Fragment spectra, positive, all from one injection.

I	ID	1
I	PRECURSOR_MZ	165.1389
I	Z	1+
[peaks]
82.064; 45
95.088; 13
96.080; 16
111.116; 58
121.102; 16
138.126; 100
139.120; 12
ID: Composition C10H17N2+; not identified further. Estimated probability 1.00. tR 4.3 min.
Peak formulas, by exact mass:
82.064 C5H8N+ (C5H9N lost)
96.080 C6H10N+ (C4H7N lost)
111.116 C8H15+ (C2H2N2 lost)
121.102 C9H13+ (CH4N2 lost)
138.126 C9H16N+ (HCN lost)

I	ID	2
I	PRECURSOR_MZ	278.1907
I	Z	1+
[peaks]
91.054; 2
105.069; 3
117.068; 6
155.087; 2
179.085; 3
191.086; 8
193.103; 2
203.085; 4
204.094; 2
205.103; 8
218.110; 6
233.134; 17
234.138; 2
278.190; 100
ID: C20H23N, seen as [M+H]+. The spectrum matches Amitriptyline, CN(C)CCC=C1c2ccccc2CCc2ccccc21 (MSI level 2). Compound class: Benzenoids / Dibenzocycloheptenes. tR 4.0 min.
Peak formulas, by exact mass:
91.054 C7H7+ benzyl/tropylium
105.069 C8H9+
117.068 C9H9+
155.087 C12H11+
179.085 C14H11+ (C6H13N lost)
191.086 C15H11+ (C5H13N lost)
205.103 C16H13+ (piece *C=C1c2ccccc2CCc2ccccc21)
233.134 C18H17+ (C2H7N lost)
278.190 precursor

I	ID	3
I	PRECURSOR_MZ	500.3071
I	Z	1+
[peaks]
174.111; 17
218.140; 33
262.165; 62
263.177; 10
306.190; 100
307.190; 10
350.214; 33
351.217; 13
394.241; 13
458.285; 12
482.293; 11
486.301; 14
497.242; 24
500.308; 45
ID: Composition C22H46NO11+; not identified further. Another ion of the same compound would help confirm this. Estimated probability 0.94. tR 2.7 min.
Peak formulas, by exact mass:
174.111 C8H16NO3+
218.140 C10H20NO4+
262.165 C12H24NO5+
263.177 C20H23+
306.190 C14H28NO6+
350.214 C16H32NO7+
394.241 C18H36NO8+
482.293 C22H44NO10+ (H2O lost)
500.308 precursor

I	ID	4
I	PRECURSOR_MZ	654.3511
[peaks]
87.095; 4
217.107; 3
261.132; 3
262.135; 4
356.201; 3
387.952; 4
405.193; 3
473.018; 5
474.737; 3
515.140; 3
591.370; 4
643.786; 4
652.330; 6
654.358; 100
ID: No confident match or formula. tR 2.9 min.

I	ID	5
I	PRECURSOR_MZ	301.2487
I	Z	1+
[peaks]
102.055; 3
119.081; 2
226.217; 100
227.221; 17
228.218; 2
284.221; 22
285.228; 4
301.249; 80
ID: Likely formula C16H32N2O3 ([M+H]+, ion C16H33N2O3+). Likely class: Carboxylic acids and derivatives. Estimated probability 1.00. tR 4.5 min.
Peak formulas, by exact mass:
226.217 C14H28NO+ (C2H5NO2 lost)
284.221 C16H30NO3+ (NH3 lost)
301.249 precursor
Ranked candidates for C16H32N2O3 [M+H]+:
2-[2-(dodecanoylamino)ethylamino]acetic acid, CCCCCCCCCCCC(=O)NCCNCC(=O)O, p=0.15
none of these, p=0.85

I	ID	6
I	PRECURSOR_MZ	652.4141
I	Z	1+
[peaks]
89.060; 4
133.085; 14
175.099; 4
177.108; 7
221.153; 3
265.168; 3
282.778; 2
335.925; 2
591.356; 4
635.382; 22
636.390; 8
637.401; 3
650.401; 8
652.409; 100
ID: Best structure, with high confidence: HO-PEG14-OH, OCCOCCOCCOCCOCCOCCOCCOCCOCCOCCOCCOCCOCCOCCO (C28H58O15, [M+NH4]+). Likely class: Organooxygen compounds. Estimated probability 0.97. tR 3.0 min.
Peak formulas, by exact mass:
89.060 C4H9O2+ (piece *CCOCCO)
133.085 C6H13O3+ (piece *CCOCCOCCO)
221.153 C14H21O2+
591.356 C26H55O14+ (piece *OCCOCCOCCOCCOCCOCCOCCOCCOCCOCCOCCOCCOCCO)
635.382 C28H59O15+ (NH3 lost)
652.409 precursor
Ranked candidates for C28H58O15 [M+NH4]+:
HO-PEG14-OH, OCCOCCOCCOCCOCCOCCOCCOCCOCCOCCOCCOCCOCCOCCO, p=0.97
none of these, p=0.03

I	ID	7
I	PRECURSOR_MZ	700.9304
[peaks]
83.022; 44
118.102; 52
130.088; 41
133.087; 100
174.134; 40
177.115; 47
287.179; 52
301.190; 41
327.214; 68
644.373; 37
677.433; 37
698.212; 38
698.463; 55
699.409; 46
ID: No confident match or formula. tR 3.7 min.

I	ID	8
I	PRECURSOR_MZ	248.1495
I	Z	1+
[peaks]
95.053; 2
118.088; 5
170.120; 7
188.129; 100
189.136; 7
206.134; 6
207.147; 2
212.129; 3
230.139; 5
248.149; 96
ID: Likely formula C11H21NO5 ([M+H]+, ion C11H22NO5+). Estimated probability 0.95. tR 2.4 min.
Peak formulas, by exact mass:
118.088 C5H12NO2+
188.129 C9H18NO3+ (C2H4O2 lost)
230.139 C11H20NO4+ (H2O lost)
248.149 precursor
Ranked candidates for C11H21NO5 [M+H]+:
3-[(2,4-dihydroxy-3,3-dimethylbutanoyl)amino]propyl acetate, CC(=O)OCCCNC(=O)C(O)C(C)(C)CO, p=0.16
CC(=O)OCC(C)(C)C(O)C(=O)NCCCO (in silico), p=0.04
none of these, p=0.80

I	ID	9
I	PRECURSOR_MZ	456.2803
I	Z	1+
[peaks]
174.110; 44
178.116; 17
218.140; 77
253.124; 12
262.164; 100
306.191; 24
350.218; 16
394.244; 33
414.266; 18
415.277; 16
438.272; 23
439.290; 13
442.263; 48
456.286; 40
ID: Composition C20H42NO10+; not identified further. Another ion of the same compound would help confirm this. Estimated probability 0.92. tR 2.6 min.
Peak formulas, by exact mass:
218.140 C10H20NO4+
262.164 C12H24NO5+
306.191 C14H28NO6+
350.218 C16H32NO7+
394.244 C18H36NO8+ (C2H6O2 lost)
414.266 C18H40NO9+ (C2H2O lost)
438.272 C20H40NO9+ (H2O lost)
442.263 C19H40NO10+ (CH2 lost)

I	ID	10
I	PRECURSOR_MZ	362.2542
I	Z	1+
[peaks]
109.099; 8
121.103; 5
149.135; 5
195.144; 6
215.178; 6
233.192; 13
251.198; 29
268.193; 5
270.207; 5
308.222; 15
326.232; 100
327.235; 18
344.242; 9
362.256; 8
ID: Likely formula C18H35NO6 ([M+H]+, ion C18H36NO6+). Likely class: Carboxylic acids and derivatives. Estimated probability 0.95. tR 3.3 min.
Peak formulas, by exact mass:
109.099 C8H13+
215.178 C16H23+
233.192 C16H25O+
251.198 C16H27O2+
268.193 C15H26NO3+ (C3H10O3 lost)
270.207 C15H28NO3+ (C3H8O3 lost)
308.222 C18H30NO3+ (3 H2O lost)
326.232 C18H32NO4+ (2 H2O lost)
344.242 C18H34NO5+ (H2O lost)
362.256 precursor
Ranked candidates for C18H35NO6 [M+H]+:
O=C(O)CNC(=O)CCCCCCCC(O)C(O)CCCCCCO (in silico), p=0.17
none of these, p=0.83

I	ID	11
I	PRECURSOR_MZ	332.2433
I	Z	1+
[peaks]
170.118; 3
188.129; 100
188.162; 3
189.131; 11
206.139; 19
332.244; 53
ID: Likely formula C17H33NO5 ([M+H]+, ion C17H34NO5+). Likely class: Fatty Acyls. Estimated probability 0.96. tR 4.9 min.
Peak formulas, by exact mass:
188.129 C9H18NO3+
206.139 C9H20NO4+
332.244 precursor
Ranked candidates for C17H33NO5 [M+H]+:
CCCCCCCC(=O)OCCCNC(=O)C(O)C(C)(C)CO (in silico), p=0.18
none of these, p=0.82

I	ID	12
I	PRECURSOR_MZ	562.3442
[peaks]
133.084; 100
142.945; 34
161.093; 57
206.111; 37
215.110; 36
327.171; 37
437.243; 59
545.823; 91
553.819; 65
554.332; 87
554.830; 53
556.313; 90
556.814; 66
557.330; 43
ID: Unknown. tR 3.3 min.

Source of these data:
Organism or sample type: Homo sapiens
Instrument: maXis
Preparation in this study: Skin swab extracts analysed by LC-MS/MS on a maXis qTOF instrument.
Material: skin swab extract
Data set: skin swabs
